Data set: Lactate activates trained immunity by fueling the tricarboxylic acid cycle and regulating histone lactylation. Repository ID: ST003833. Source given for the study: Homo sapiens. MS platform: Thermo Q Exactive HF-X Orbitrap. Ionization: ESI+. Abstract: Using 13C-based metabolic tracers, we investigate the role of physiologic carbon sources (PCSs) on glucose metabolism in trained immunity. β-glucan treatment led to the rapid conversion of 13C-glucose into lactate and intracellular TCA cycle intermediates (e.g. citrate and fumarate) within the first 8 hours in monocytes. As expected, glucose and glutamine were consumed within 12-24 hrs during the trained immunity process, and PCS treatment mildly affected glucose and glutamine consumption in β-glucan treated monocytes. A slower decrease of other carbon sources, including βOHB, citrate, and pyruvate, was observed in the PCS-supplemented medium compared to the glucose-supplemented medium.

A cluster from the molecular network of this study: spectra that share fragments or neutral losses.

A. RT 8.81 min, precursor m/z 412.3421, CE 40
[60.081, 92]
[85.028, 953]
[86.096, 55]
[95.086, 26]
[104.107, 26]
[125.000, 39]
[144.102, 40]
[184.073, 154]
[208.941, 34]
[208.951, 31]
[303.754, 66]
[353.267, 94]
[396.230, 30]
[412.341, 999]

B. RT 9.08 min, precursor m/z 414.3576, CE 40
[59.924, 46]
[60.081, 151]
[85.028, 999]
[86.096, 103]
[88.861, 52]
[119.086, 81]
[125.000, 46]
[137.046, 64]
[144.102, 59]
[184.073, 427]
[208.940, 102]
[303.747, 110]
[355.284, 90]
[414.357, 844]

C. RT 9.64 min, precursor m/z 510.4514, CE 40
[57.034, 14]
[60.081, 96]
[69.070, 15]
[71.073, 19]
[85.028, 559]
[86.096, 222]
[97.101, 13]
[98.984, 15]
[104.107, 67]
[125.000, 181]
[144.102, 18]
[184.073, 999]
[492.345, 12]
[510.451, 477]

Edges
C = B +C7H12 (96.094)
B = A +H2 (2.016)

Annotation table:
C: CAR 24:1, C31H59NO4, [M+H]+; acylcarnitine by its class-specific fragments.
B: acylcarnitine; CAR 17:0; C24H47NO4; [M+H]+. The spectrum gives chain length, not branching or attachment site.
A: acylcarnitine; CAR 17:1; C24H45NO4; [M+H]+.
